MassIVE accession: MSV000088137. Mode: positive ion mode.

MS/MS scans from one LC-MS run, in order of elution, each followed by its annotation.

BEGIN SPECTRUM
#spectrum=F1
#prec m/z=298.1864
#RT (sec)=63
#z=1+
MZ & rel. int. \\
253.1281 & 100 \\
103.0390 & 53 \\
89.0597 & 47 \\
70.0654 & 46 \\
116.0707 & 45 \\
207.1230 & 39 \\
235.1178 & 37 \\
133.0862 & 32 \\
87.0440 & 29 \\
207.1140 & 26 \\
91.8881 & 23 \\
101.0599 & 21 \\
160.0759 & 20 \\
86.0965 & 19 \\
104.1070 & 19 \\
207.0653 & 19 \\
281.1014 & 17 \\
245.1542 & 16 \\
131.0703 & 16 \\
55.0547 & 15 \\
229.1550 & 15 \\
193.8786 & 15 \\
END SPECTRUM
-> Composition C12H28NO7+; not identified further. Confidence 0.95.

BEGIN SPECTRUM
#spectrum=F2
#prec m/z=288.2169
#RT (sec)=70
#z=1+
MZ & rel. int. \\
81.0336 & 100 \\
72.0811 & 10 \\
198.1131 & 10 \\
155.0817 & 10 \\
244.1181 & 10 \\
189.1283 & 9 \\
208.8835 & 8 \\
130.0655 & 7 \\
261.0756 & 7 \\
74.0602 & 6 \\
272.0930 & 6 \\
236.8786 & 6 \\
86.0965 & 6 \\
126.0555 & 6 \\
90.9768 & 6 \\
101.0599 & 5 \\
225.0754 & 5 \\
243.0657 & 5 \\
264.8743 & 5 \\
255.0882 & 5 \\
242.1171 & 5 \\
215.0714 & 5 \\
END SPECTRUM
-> Composition C15H30NO4+; not identified further. Confidence 0.95.

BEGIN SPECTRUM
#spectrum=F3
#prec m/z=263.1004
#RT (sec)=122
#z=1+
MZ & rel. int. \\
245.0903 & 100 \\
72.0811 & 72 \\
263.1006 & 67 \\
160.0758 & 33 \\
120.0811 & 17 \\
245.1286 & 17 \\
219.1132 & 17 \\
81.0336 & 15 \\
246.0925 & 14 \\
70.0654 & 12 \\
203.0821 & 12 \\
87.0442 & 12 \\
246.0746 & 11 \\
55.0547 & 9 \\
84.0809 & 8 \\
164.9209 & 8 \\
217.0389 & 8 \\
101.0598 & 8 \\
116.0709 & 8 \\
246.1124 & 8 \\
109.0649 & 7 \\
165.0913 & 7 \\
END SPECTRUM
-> Composition C11H16N2NaO4+; not identified further. Another ion of the same compound would help confirm this. Confidence 0.92.

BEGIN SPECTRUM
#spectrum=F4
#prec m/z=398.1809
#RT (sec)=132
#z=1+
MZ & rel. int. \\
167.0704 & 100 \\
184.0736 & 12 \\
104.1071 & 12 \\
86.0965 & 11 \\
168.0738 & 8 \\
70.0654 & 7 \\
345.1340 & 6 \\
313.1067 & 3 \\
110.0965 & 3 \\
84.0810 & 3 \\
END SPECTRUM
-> Likely formula C19H24O8 ([M+NH4]+, ion C19H28NO8+). Confidence 0.93.
Chance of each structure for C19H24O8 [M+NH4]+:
1,2-bis(4-hydroxy-3,5-dimethoxyphenyl)propane-1,3-diol, COc1cc(C(O)C(CO)c2cc(OC)c(O)c(OC)c2)cc(OC)c1O 0.08
COc1cc(CO)ccc1OC(CO)C(O)c1cc(OC)c(O)c(OC)c1 0.05
other 0.87

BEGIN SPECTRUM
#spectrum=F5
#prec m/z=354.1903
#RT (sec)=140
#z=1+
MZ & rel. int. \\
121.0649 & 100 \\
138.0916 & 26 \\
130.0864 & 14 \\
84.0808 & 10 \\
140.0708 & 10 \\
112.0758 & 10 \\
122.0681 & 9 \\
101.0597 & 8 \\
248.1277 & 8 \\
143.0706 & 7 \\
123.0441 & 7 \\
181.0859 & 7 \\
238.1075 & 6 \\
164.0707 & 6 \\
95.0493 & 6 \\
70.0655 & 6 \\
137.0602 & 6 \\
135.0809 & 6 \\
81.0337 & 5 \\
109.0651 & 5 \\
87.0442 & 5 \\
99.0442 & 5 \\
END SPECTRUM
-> Likely formula C18H27NO6 ([M+H]+, ion C18H28NO6+). Likely class: Phenols. Confidence 0.90.

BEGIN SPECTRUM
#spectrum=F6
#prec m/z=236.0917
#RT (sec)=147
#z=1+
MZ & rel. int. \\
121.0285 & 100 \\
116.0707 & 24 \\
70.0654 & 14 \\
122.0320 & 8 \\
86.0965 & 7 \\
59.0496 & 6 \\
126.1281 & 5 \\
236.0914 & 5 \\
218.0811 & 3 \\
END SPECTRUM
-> Likely formula C12H13NO4 ([M+H]+, ion C12H14NO4+). Confidence 0.95.

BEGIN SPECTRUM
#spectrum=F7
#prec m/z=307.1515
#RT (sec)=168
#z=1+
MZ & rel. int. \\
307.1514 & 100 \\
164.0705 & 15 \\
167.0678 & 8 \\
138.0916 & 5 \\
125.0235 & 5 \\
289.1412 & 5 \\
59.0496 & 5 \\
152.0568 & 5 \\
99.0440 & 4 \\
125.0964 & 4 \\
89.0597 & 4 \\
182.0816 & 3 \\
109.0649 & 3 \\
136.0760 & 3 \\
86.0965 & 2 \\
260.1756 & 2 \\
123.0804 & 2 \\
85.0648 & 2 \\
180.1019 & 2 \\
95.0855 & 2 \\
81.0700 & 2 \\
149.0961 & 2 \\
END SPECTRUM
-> C13H19N6O3+ fits the precursor and fragments; [M+H]+ of C13H18N6O3. Structure not assigned.

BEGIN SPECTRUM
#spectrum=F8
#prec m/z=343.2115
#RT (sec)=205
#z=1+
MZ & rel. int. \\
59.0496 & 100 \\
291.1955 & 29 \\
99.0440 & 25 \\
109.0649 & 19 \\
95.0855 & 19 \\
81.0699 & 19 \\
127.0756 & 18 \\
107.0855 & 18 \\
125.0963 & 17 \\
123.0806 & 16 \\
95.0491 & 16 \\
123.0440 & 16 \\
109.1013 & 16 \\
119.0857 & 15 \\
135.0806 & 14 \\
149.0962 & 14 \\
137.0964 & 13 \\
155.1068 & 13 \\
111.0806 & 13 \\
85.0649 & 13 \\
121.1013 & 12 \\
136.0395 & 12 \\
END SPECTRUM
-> Ion formula probably C18H31O6+. Confidence 0.78.

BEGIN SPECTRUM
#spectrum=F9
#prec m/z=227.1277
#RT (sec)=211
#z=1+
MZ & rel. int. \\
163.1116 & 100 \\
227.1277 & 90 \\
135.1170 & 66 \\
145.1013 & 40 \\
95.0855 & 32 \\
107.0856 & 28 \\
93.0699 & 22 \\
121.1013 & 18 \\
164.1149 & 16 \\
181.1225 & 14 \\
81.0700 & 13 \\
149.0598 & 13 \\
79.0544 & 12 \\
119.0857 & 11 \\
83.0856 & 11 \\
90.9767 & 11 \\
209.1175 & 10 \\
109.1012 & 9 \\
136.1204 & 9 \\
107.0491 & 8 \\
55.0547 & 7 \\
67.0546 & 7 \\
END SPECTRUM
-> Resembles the [M+H]+ spectrum of Dihydroactinidiolide (CC1(C)CCCC2(C)OC(=O)C=C12, m/z 181.1223); the precursor differs by +CH2O2. So [M+H]+ of C12H18O4. Treat the relationship as a lead only.

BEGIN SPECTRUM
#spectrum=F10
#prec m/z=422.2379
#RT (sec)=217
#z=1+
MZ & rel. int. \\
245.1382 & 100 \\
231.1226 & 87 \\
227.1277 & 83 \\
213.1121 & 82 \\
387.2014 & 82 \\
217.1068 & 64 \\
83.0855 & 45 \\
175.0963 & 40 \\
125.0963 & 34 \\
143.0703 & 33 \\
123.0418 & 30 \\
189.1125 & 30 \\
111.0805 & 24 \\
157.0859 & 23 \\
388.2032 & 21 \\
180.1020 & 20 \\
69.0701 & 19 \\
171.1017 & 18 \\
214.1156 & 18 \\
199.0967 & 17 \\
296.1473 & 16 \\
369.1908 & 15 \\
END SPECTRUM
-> Composition C19H36NO9+; not identified further. Likely class: Glycerolipids. Confidence 1.00.

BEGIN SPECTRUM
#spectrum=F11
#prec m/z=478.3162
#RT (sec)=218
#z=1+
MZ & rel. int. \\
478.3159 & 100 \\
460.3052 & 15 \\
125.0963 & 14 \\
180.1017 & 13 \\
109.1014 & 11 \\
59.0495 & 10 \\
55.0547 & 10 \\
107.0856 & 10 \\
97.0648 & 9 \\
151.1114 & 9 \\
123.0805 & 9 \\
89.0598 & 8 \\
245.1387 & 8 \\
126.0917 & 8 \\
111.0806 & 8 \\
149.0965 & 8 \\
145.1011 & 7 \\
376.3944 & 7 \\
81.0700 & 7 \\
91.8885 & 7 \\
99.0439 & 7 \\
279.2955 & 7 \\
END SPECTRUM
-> Ion formula probably C27H44NO6+. Confidence 0.62.

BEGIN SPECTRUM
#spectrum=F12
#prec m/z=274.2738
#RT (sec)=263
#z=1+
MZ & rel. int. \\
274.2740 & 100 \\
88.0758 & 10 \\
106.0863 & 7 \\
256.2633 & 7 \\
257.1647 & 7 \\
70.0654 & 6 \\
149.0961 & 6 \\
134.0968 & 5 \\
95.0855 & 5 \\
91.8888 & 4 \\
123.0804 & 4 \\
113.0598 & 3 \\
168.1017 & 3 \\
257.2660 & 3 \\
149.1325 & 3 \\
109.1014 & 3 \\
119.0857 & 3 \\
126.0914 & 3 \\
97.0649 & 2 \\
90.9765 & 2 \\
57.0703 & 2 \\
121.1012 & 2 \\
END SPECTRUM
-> Composition C16H36NO2+; not identified further. Confidence 1.00.

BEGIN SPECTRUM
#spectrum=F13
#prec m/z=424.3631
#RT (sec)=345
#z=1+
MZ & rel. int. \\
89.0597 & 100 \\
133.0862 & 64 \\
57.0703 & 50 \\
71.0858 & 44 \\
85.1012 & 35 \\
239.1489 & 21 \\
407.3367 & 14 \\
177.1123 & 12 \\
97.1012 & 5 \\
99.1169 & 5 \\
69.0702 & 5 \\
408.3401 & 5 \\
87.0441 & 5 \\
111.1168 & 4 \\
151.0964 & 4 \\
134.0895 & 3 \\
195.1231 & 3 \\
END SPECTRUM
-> Likely formula C22H46O6 ([M+NH4]+, ion C22H50NO6+). Likely class: Organooxygen compounds. Confidence 0.91.
